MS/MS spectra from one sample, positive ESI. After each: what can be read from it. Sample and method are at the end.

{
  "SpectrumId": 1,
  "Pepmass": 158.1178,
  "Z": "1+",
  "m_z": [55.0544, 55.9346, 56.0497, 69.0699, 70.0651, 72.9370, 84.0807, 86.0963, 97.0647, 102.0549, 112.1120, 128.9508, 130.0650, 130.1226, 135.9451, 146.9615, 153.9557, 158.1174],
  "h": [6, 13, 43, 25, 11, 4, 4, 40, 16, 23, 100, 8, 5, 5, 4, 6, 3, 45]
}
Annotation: Composition C8H16NO2+; not identified further. RT = 240 s.
Peak formulas, by exact mass: 55.0544: C4H7+; 56.0497: C3H6N+; 69.0699: C5H9+ (C3H7NO2 lost); 70.0651: C4H8N+ (C4H8O2 lost); 84.0807: C5H10N+ (C3H6O2 lost); 86.0963: C5H12N+ (C3H4O2 lost); 97.0647: C6H9O+ (C2H7NO lost); 102.0549: C4H8NO2+ (C4H8 lost); 112.1120: C7H14N+ (CH2O2 lost); 130.1226: C7H16NO+ (CO lost); 158.1174: precursor

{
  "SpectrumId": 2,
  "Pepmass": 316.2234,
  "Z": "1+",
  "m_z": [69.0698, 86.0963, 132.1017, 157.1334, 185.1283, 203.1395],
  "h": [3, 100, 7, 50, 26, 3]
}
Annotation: Ion C15H30N3O4+, likely [M+H]+ of C15H29N3O4; structure open. RT = 244 s.
Ranked candidates for C15H29N3O4 [M+H]+: Ala-Ile-Ile, CCC(C)C(NC(=O)C(NC(=O)C(C)N)C(C)CC)C(=O)O 8%; Ala-Ile-Leu, CCC(C)C(NC(=O)C(C)N)C(=O)NC(CC(C)C)C(=O)O 6%; Ala-Leu-Ile, CCC(C)C(NC(=O)C(CC(C)C)NC(=O)C(C)N)C(=O)O 5%; Ala-Leu-Leu, CC(C)CC(NC(=O)C(CC(C)C)NC(=O)C(C)N)C(=O)O 3%; other 78%
Peak formulas, by exact mass: 86.0963: C5H12N+; 132.1017: C6H14NO2+; 157.1334: C8H17N2O+; 185.1283: C9H17N2O2+

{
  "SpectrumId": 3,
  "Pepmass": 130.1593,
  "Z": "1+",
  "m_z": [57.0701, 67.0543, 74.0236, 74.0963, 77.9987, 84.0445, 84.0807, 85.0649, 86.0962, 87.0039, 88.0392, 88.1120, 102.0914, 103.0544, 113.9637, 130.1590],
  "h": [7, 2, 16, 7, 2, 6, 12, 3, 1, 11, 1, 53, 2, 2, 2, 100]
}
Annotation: Composition C8H20N+; not identified further. Class: Organonitrogen compounds. RT = 255 s.
Peak formulas, by exact mass: 57.0701: C4H9+ (C4H11N lost); 74.0963: C4H12N+ (C4H8 lost); 88.1120: C5H14N+ (C3H6 lost); 130.1590: precursor

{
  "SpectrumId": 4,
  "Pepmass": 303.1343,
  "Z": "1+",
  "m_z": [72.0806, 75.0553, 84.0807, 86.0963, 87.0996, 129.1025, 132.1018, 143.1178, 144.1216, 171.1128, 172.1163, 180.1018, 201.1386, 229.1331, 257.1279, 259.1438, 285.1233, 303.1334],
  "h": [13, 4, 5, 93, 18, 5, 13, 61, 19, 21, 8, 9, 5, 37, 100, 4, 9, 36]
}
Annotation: Ion C16H19N2O4+, likely [M+H]+ of C16H18N2O4; structure open. RT = 249 s.
Peak formulas, by exact mass: 72.0806: C4H10N+; 75.0553: C2H7N2O+; 84.0807: C5H10N+; 86.0963: C5H12N+; 129.1025: C6H13N2O+; 132.1018: C6H14NO2+; 171.1128: C8H15N2O2+; 180.1018: C10H14NO2+; 201.1386: C13H17N2+; 229.1331: C14H17N2O+ (C2H2O3 lost); 257.1279: C15H17N2O2+ (CH2O2 lost); 285.1233: C16H17N2O3+ (H2O lost); 303.1334: precursor

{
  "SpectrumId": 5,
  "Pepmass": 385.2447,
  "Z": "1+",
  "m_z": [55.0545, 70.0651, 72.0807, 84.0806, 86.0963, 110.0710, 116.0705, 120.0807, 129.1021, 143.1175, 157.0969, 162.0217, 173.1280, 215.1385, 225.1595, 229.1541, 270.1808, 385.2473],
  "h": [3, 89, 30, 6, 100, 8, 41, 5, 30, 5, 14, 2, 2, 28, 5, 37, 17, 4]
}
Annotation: Ion C18H33N4O5+, likely [M+H]+ of C18H32N4O5; structure open. RT = 242 s.
Peak formulas, by exact mass: 70.0651: C4H8N+; 72.0807: C4H10N+; 84.0806: C5H10N+; 86.0963: C5H12N+; 110.0710: C5H8N3+; 116.0705: C5H10NO2+; 120.0807: C8H10N+; 129.1021: C6H13N2O+; 143.1175: C7H15N2O+; 157.0969: C7H13N2O2+; 215.1385: C10H19N2O3+; 225.1595: C12H21N2O2+; 229.1541: C11H21N2O3+; 270.1808: C13H24N3O3+; 385.2473: precursor

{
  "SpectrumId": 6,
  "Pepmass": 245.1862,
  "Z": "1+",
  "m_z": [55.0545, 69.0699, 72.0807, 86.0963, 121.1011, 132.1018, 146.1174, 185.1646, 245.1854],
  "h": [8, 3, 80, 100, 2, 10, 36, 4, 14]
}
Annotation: Ion C12H25N2O3+, likely [M+H]+ of C12H24N2O3; structure open. Class: Carboxylic acids and derivatives. RT = 247 s.
Peak formulas, by exact mass: 55.0545: C4H7+; 72.0807: C4H10N+; 86.0963: C5H12N+; 132.1018: C6H14NO2+; 146.1174: C7H16NO2+ (C5H9NO lost); 245.1854: precursor

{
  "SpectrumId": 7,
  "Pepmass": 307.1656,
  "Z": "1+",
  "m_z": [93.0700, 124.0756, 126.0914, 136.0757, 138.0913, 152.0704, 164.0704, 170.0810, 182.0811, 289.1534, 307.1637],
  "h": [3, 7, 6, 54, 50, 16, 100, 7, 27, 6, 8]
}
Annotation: Composition C16H23N2O4+; not identified further. RT = 256 s.
Peak formulas, by exact mass: 124.0756: C7H10NO+; 126.0914: C7H12NO+; 136.0757: C8H10NO+; 138.0913: C8H12NO+; 152.0704: C8H10NO2+; 164.0704: C9H10NO2+; 170.0810: C8H12NO3+; 182.0811: C9H12NO3+; 289.1534: C16H21N2O3+ (H2O lost); 307.1637: precursor

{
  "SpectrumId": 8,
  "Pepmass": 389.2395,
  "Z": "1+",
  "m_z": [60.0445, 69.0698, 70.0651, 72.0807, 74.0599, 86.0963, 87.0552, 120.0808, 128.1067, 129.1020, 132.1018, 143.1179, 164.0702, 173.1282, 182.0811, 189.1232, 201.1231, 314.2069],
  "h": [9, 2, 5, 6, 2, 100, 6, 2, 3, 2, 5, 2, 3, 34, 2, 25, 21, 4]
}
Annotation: Ion C17H33N4O6+, likely [M+H]+ of C17H32N4O6; structure open. Class: Polypeptides. RT = 236 s.
Ranked candidates for C17H32N4O6 [M+H]+: CC(C)CC(NC(=O)C(N)CO)C(=O)NC(CC(C)C)C(=O)NCC(=O)O (in silico) 12%; CCC(C)C(NC(=O)C(N)CO)C(=O)NC(CC(C)C)C(=O)NCC(=O)O (in silico) 3%; other 85%
Peak formulas, by exact mass: 60.0445: C2H6NO+; 70.0651: C4H8N+; 72.0807: C4H10N+; 86.0963: C5H12N+; 87.0552: C3H7N2O+; 132.1018: C6H14NO2+; 173.1282: C8H17N2O2+; 189.1232: C8H17N2O3+; 201.1231: C9H17N2O3+

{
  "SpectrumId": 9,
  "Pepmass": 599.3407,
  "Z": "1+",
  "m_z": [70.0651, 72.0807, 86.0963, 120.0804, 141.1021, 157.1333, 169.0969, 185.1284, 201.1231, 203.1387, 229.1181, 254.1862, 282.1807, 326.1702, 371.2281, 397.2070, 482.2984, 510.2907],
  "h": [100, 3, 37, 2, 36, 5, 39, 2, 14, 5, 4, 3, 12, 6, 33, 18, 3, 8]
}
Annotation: Ion C27H47N6O9+, likely [M+H]+ of C27H46N6O9; structure open. Class: Polypeptides. RT = 254 s.
Peak formulas, by exact mass: 70.0651: C4H8N+; 86.0963: C5H12N+; 141.1021: C7H13N2O+; 157.1333: C8H17N2O+; 169.0969: C8H13N2O2+; 201.1231: C9H17N2O3+; 203.1387: C9H19N2O3+; 229.1181: C10H17N2O4+; 282.1807: C14H24N3O3+; 326.1702: C15H24N3O5+; 397.2070: C18H29N4O6+; 510.2907: C24H40N5O7+ (C3H7NO2 lost)

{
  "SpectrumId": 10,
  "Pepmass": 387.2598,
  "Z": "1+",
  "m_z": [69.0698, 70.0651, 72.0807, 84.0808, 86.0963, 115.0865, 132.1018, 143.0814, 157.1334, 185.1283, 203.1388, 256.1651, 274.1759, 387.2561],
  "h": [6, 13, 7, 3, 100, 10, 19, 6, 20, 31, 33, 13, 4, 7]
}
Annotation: Ion C18H35N4O5+, likely [M+H]+ of C18H34N4O5; structure open. Class: Polypeptides. RT = 236 s.
Ranked candidates for C18H34N4O5 [M+H]+: CCC(C)C(N)C(=O)NC(C)C(=O)NC(C)C(=O)NC(C(=O)O)C(C)CC 5%; CC(C)CC(N)C(=O)NC(C)C(=O)NC(C)C(=O)NC(CC(C)C)C(=O)O (in silico) 4%; CC(C)CC(NC(=O)C(C)NC(=O)C(CC(C)C)NC(=O)C(C)N)C(=O)O 4%; other 87%
Peak formulas, by exact mass: 69.0698: C5H9+; 70.0651: C4H8N+; 72.0807: C4H10N+; 86.0963: C5H12N+; 115.0865: C5H11N2O+; 132.1018: C6H14NO2+; 143.0814: C6H11N2O2+; 157.1334: C8H17N2O+; 185.1283: C9H17N2O2+; 203.1388: C9H19N2O3+; 256.1651: C12H22N3O3+; 387.2561: precursor

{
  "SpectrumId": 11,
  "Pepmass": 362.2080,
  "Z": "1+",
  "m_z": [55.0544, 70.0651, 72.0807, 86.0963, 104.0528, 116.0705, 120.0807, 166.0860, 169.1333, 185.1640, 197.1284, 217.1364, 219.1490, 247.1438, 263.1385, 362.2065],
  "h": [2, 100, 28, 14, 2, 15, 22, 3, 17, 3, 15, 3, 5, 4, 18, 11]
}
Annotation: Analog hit: H-Pro-Val-OH | CC(C)C(NC(=O)C1CCCN1)C(=O)O | [M+H]+ | delta +147.0684 | +C9H9NO. Ion C19H28N3O4+, neutral C19H27N3O4. The formula is firmer than the structure. RT = 239 s.
Peak formulas, by exact mass: 55.0544: C4H7+; 70.0651: C4H8N+; 72.0807: C4H10N+; 86.0963: C5H12N+; 116.0705: C5H10NO2+; 169.1333: C9H17N2O+; 219.1490: C13H19N2O+; 263.1385: C14H19N2O3+ (C5H9NO lost); 362.2065: precursor

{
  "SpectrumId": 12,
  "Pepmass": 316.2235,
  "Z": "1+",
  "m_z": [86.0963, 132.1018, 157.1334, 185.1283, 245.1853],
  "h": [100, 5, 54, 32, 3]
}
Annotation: Ion C15H30N3O4+, likely [M+H]+ of C15H29N3O4; structure open. RT = 247 s.
Ranked candidates for C15H29N3O4 [M+H]+: Ala-Ile-Ile, CCC(C)C(NC(=O)C(NC(=O)C(C)N)C(C)CC)C(=O)O 8%; Ala-Ile-Leu, CCC(C)C(NC(=O)C(C)N)C(=O)NC(CC(C)C)C(=O)O 6%; Ala-Leu-Ile, CCC(C)C(NC(=O)C(CC(C)C)NC(=O)C(C)N)C(=O)O 5%; Ala-Leu-Leu, CC(C)CC(NC(=O)C(CC(C)C)NC(=O)C(C)N)C(=O)O 3%; other 78%
Peak formulas, by exact mass: 86.0963: C5H12N+; 132.1018: C6H14NO2+; 157.1334: C8H17N2O+; 185.1283: C9H17N2O2+

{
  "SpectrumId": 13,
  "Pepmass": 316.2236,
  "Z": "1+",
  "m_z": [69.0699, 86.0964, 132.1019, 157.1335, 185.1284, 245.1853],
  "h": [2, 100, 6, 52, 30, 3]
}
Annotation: Ion C15H30N3O4+, likely [M+H]+ of C15H29N3O4; structure open. RT = 251 s.
Ranked candidates for C15H29N3O4 [M+H]+: Ala-Ile-Ile, CCC(C)C(NC(=O)C(NC(=O)C(C)N)C(C)CC)C(=O)O 8%; Ala-Ile-Leu, CCC(C)C(NC(=O)C(C)N)C(=O)NC(CC(C)C)C(=O)O 6%; Ala-Leu-Ile, CCC(C)C(NC(=O)C(CC(C)C)NC(=O)C(C)N)C(=O)O 5%; Ala-Leu-Leu, CC(C)CC(NC(=O)C(CC(C)C)NC(=O)C(C)N)C(=O)O 3%; other 78%
Peak formulas, by exact mass: 86.0964: C5H12N+; 132.1019: C6H14NO2+; 157.1335: C8H17N2O+; 185.1284: C9H17N2O2+

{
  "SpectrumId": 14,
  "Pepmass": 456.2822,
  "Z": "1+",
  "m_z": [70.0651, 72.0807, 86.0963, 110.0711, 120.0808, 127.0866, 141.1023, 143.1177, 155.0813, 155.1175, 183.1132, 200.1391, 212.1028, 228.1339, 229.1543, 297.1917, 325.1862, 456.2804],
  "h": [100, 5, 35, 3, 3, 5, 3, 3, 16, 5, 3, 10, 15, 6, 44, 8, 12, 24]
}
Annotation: Ion C21H38N5O6+, likely [M+H]+ of C21H37N5O6; structure open. RT = 250 s.
Peak formulas, by exact mass: 70.0651: C4H8N+; 72.0807: C4H10N+; 86.0963: C5H12N+; 127.0866: C6H11N2O+; 155.0813: C7H11N2O2+; 155.1175: C8H15N2O+; 200.1391: C9H18N3O2+; 212.1028: C9H14N3O3+; 228.1339: C10H18N3O3+; 229.1543: C11H21N2O3+; 297.1917: C14H25N4O3+; 325.1862: C15H25N4O4+; 456.2804: precursor

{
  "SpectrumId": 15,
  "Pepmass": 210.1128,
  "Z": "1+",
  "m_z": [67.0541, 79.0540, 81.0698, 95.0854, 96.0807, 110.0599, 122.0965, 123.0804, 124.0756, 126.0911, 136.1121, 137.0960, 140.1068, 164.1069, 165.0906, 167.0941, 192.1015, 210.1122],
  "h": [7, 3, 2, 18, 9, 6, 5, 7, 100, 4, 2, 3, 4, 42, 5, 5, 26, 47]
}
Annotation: Ion C11H16NO3+, likely [M+H]+ of C11H15NO3; structure open. RT = 255 s.
Peak formulas, by exact mass: 67.0541: C5H7+; 95.0854: C7H11+; 96.0807: C6H10N+; 110.0599: C6H8NO+; 122.0965: C8H12N+ (C3H4O3 lost); 123.0804: C8H11O+ (C3H5NO2 lost); 124.0756: C7H10NO+ (C4H6O2 lost); 126.0911: C7H12NO+ (C4H4O2 lost); 140.1068: C8H14NO+ (C3H2O2 lost); 164.1069: C10H14NO+ (CH2O2 lost); 165.0906: C10H13O2+ (CH3NO lost); 192.1015: C11H14NO2+ (H2O lost); 210.1122: precursor

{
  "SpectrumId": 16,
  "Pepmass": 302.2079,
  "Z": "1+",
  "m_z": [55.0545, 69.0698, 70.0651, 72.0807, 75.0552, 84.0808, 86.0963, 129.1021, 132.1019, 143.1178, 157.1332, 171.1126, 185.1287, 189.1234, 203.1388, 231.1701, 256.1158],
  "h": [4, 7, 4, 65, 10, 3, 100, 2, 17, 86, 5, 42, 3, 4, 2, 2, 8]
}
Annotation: Ion C14H28N3O4+, likely [M+H]+ of C14H27N3O4; structure open. RT = 237 s.
Ranked candidates for C14H27N3O4 [M+H]+: Ala-Val-Ile, CCC(C)C(NC(=O)C(NC(=O)C(C)N)C(C)C)C(=O)O 17%; Ala-Val-Leu, CC(C)CC(NC(=O)C(NC(=O)C(C)N)C(C)C)C(=O)O 12%; other 71%
Peak formulas, by exact mass: 69.0698: C5H9+; 72.0807: C4H10N+; 75.0552: C2H7N2O+; 86.0963: C5H12N+; 132.1019: C6H14NO2+; 143.1178: C7H15N2O+; 157.1332: C8H17N2O+; 171.1126: C8H15N2O2+

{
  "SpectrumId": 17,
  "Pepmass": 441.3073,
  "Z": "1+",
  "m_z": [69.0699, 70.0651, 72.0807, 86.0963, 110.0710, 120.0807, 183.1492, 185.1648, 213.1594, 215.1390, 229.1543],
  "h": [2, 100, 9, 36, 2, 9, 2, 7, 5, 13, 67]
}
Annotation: Ion C22H41N4O5+, likely [M+H]+ of C22H40N4O5; structure open. Class: Polypeptides. RT = 257 s.
Peak formulas, by exact mass: 70.0651: C4H8N+; 72.0807: C4H10N+; 86.0963: C5H12N+; 120.0807: C8H10N+; 185.1648: C10H21N2O+; 213.1594: C11H21N2O2+; 215.1390: C10H19N2O3+; 229.1543: C11H21N2O3+

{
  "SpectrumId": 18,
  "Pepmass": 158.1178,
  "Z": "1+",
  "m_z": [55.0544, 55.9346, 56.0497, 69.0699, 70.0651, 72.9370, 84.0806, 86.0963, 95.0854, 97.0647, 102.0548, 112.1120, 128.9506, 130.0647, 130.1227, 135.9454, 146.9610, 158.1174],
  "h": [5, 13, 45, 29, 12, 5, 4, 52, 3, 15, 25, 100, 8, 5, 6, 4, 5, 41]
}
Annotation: Composition C8H16NO2+; not identified further. RT = 249 s.
Peak formulas, by exact mass: 55.0544: C4H7+; 56.0497: C3H6N+; 69.0699: C5H9+ (C3H7NO2 lost); 70.0651: C4H8N+ (C4H8O2 lost); 86.0963: C5H12N+ (C3H4O2 lost); 97.0647: C6H9O+ (C2H7NO lost); 102.0548: C4H8NO2+ (C4H8 lost); 112.1120: C7H14N+ (CH2O2 lost); 130.1227: C7H16NO+ (CO lost); 158.1174: precursor

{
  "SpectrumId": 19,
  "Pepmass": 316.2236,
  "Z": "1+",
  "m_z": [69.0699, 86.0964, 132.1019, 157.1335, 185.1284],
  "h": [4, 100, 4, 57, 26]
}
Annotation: Ion C15H30N3O4+, likely [M+H]+ of C15H29N3O4; structure open. RT = 240 s.
Ranked candidates for C15H29N3O4 [M+H]+: Ala-Ile-Ile, CCC(C)C(NC(=O)C(NC(=O)C(C)N)C(C)CC)C(=O)O 8%; Ala-Ile-Leu, CCC(C)C(NC(=O)C(C)N)C(=O)NC(CC(C)C)C(=O)O 6%; Ala-Leu-Ile, CCC(C)C(NC(=O)C(CC(C)C)NC(=O)C(C)N)C(=O)O 5%; Ala-Leu-Leu, CC(C)CC(NC(=O)C(CC(C)C)NC(=O)C(C)N)C(=O)O 3%; other 78%
Peak formulas, by exact mass: 86.0964: C5H12N+; 132.1019: C6H14NO2+; 157.1335: C8H17N2O+; 185.1284: C9H17N2O2+

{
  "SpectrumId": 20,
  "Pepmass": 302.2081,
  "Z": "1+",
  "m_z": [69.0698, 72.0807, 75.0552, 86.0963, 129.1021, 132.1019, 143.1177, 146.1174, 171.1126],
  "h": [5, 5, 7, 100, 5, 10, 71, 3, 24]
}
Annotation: Ion C14H28N3O4+, likely [M+H]+ of C14H27N3O4; structure open. RT = 256 s.
Ranked candidates for C14H27N3O4 [M+H]+: Gly-Ile-Ile, CCC(C)C(NC(=O)C(NC(=O)CN)C(C)CC)C(=O)O 17%; Gly-Leu-Ile, CCC(C)C(NC(=O)C(CC(C)C)NC(=O)CN)C(=O)O 5%; Gly-Ile-Leu, CCC(C)C(NC(=O)CN)C(=O)NC(CC(C)C)C(=O)O 4%; other 74%
Peak formulas, by exact mass: 69.0698: C5H9+; 72.0807: C4H10N+; 75.0552: C2H7N2O+; 86.0963: C5H12N+; 129.1021: C6H13N2O+; 132.1019: C6H14NO2+; 143.1177: C7H15N2O+; 171.1126: C8H15N2O2+

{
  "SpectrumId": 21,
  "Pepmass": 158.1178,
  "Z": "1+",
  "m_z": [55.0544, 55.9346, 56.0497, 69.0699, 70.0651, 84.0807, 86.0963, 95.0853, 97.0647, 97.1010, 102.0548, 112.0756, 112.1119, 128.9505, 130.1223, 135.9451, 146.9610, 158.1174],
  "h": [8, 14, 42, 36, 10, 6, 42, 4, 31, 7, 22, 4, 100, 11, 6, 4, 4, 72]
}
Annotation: Ion C8H16NO2+, likely [M+H]+ of C8H15NO2; structure open. RT = 235 s.
Ranked candidates for C8H15NO2 [M+H]+: 2-(ethenylamino)-4-methylpentanoic acid, C=CNC(CC(C)C)C(=O)O 12%; 2-methyl-4-(2-methylpropyl)-1,3-oxazolidin-5-one, CC(C)CC1NC(C)OC1=O 4%; other 84%
Peak formulas, by exact mass: 55.0544: C4H7+; 56.0497: C3H6N+; 69.0699: C5H9+ (C3H7NO2 lost); 70.0651: C4H8N+ (C4H8O2 lost); 84.0807: C5H10N+ (C3H6O2 lost); 86.0963: C5H12N+ (C3H4O2 lost); 97.0647: C6H9O+ (C2H7NO lost); 97.1010: C7H13+ (CH3NO2 lost); 102.0548: C4H8NO2+ (C4H8 lost); 112.0756: C6H10NO+ (C2H6O lost); 112.1119: C7H14N+ (CH2O2 lost); 130.1223: C7H16NO+ (CO lost); 158.1174: precursor

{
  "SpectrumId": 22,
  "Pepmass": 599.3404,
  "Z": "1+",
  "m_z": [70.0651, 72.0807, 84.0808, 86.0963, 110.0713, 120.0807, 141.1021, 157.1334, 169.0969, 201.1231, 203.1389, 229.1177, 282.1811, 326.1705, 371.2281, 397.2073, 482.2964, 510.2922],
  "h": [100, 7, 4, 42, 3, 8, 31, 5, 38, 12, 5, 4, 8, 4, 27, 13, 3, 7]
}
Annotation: Ion C27H47N6O9+, likely [M+H]+ of C27H46N6O9; structure open. Class: Polypeptides. RT = 258 s.
Peak formulas, by exact mass: 70.0651: C4H8N+; 72.0807: C4H10N+; 86.0963: C5H12N+; 120.0807: C8H10N+; 141.1021: C7H13N2O+; 157.1334: C8H17N2O+; 169.0969: C8H13N2O2+; 201.1231: C9H17N2O3+; 203.1389: C9H19N2O3+; 282.1811: C14H24N3O3+; 397.2073: C18H29N4O6+; 510.2922: C24H40N5O7+ (C3H7NO2 lost)

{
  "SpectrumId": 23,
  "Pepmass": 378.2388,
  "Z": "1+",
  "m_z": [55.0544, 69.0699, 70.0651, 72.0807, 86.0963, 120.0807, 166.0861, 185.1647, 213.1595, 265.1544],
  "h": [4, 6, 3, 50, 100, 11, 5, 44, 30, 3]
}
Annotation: Ion C20H32N3O4+, likely [M+H]+ of C20H31N3O4; structure open. Class: Polypeptides. RT = 257 s.
Ranked candidates for C20H31N3O4 [M+H]+: Ile-Val-Phe, CCC(C)C(N)C(=O)NC(C(=O)NC(Cc1ccccc1)C(=O)O)C(C)C 44%; Leu-Val-Phe, CC(C)CC(N)C(=O)NC(C(=O)NC(Cc1ccccc1)C(=O)O)C(C)C 4%; Val-Ile-Phe, CCC(C)C(NC(=O)C(N)C(C)C)C(=O)NC(Cc1ccccc1)C(=O)O 3%; other 49%
Peak formulas, by exact mass: 55.0544: C4H7+; 69.0699: C5H9+; 72.0807: C4H10N+; 86.0963: C5H12N+; 120.0807: C8H10N+; 166.0861: C9H12NO2+; 185.1647: C10H21N2O+; 213.1595: C11H21N2O2+

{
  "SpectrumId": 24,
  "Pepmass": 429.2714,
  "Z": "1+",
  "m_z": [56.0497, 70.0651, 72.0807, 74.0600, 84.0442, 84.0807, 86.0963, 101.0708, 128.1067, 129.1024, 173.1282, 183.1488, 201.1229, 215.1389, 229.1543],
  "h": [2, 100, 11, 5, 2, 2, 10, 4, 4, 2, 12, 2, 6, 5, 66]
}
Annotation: Ion C20H37N4O6+, likely [M+H]+ of C20H36N4O6; structure open. RT = 235 s.
Ranked candidates for C20H36N4O6 [M+H]+: CCC(C)C(NC(=O)C1CCCN1C(=O)C(NC(=O)C(N)C(C)O)C(C)C)C(=O)O (in silico) 9%; CC(C)CC(NC(=O)C1CCCN1C(=O)C(NC(=O)C(N)C(C)O)C(C)C)C(=O)O (in silico) 3%; other 88%
Peak formulas, by exact mass: 70.0651: C4H8N+; 72.0807: C4H10N+; 74.0600: C3H8NO+; 86.0963: C5H12N+; 173.1282: C8H17N2O2+; 201.1229: C9H17N2O3+; 215.1389: C10H19N2O3+; 229.1543: C11H21N2O3+

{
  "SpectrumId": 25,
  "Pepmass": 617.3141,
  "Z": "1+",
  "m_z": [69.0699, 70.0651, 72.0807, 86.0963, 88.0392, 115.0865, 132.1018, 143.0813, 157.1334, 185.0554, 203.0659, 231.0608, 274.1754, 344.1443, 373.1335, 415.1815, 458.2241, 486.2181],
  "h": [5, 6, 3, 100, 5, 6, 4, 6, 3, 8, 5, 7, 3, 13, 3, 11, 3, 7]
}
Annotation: Ion C26H45N6O11+, likely [M+H]+ of C26H44N6O11; structure open. RT = 245 s.
Peak formulas, by exact mass: 69.0699: C5H9+; 70.0651: C4H8N+; 86.0963: C5H12N+; 88.0392: C3H6NO2+; 115.0865: C5H11N2O+; 132.1018: C6H14NO2+; 143.0813: C6H11N2O2+; 185.0554: C7H9N2O4+; 203.0659: C7H11N2O5+; 231.0608: C8H11N2O6+; 344.1443: C14H22N3O7+; 415.1815: C17H27N4O8+; 486.2181: C20H32N5O9+

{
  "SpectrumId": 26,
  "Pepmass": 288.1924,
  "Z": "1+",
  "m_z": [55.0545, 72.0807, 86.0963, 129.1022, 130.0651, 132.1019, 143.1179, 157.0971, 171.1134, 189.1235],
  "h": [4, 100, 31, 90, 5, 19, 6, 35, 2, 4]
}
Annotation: Ion C13H26N3O4+, likely [M+H]+ of C13H25N3O4; structure open. Class: Carboxylic acids and derivatives. RT = 239 s.
Ranked candidates for C13H25N3O4 [M+H]+: Gly-Val-Leu, CC(C)CC(NC(=O)C(NC(=O)CN)C(C)C)C(=O)O 32%; Gly-Val-Ile, CCC(C)C(NC(=O)C(NC(=O)CN)C(C)C)C(=O)O 7%; other 61%
Peak formulas, by exact mass: 55.0545: C4H7+; 72.0807: C4H10N+; 86.0963: C5H12N+; 129.1022: C6H13N2O+; 130.0651: C9H8N+; 132.1019: C6H14NO2+; 143.1179: C7H15N2O+; 157.0971: C7H13N2O2+

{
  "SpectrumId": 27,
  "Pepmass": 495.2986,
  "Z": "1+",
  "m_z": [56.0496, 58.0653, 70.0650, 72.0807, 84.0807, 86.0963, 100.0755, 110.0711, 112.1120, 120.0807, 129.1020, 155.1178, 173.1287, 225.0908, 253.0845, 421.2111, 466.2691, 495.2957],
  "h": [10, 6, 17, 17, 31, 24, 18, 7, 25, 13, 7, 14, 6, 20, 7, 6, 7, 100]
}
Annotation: Ion C28H39N4O4+, likely [M+H]+ of C28H38N4O4; structure open. Class: Macrolactams. RT = 242 s.
Ranked candidates for C28H38N4O4 [M+H]+: O=C1CC2NCCCNCCCCN(CCCN1)C(=O)CCc1ccc(O)c(c1)Oc1ccc2cc1 (in silico) 17%; O=C1CC2NCCCNCCCCN(CCCN1)C(=O)C(Cc1ccc(O)cc1)c1cc2ccc1O (in silico) 3%; other 80%
Peak formulas, by exact mass: 56.0496: C3H6N+; 58.0653: C3H8N+; 70.0650: C4H8N+; 72.0807: C4H10N+; 84.0807: C5H10N+; 86.0963: C5H12N+; 100.0755: C5H10NO+; 110.0711: C5H8N3+; 112.1120: C7H14N+; 120.0807: C8H10N+; 129.1020: C6H13N2O+; 155.1178: C8H15N2O+; 173.1287: C8H17N2O2+; 225.0908: C15H13O2+; 253.0845: C14H11N3O2+•; 421.2111: C25H29N2O4+ (C3H10N2 lost); 466.2691: C27H36N3O4+ (CH3N lost); 495.2957: precursor

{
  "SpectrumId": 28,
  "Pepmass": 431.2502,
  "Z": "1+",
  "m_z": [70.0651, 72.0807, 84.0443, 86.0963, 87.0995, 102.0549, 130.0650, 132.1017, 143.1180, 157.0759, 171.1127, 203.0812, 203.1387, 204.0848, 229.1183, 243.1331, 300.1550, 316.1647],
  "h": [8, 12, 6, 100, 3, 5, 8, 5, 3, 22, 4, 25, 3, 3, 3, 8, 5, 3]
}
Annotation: Ion C19H35N4O7+, likely [M+H]+ of C19H34N4O7; structure open. RT = 234 s.
Peak formulas, by exact mass: 70.0651: C4H8N+; 72.0807: C4H10N+; 84.0443: C4H6NO+; 86.0963: C5H12N+; 102.0549: C4H8NO2+; 130.0650: C9H8N+; 132.1017: C6H14NO2+; 157.0759: C10H9N2+; 171.1127: C8H15N2O2+; 203.0812: C11H11N2O2+; 243.1331: C11H19N2O4+; 300.1550: C13H22N3O5+

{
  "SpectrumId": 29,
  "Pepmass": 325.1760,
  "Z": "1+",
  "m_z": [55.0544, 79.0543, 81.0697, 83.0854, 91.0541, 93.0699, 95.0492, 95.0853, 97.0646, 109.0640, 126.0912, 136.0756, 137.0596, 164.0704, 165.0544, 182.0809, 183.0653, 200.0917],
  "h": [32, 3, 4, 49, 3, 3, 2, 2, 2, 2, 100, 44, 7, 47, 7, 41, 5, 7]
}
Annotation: Tentative composition C16H25N2O5+. RT = 255 s.
Peak formulas, by exact mass: 55.0544: C4H7+; 81.0697: C6H9+; 83.0854: C6H11+; 126.0912: C7H12NO+; 136.0756: C8H10NO+; 137.0596: C8H9O2+; 164.0704: C9H10NO2+; 165.0544: C9H9O3+; 182.0809: C9H12NO3+; 183.0653: C9H11O4+; 200.0917: C9H14NO4+

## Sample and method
Source: Mus musculus
Instrument: Q Exactive
Project: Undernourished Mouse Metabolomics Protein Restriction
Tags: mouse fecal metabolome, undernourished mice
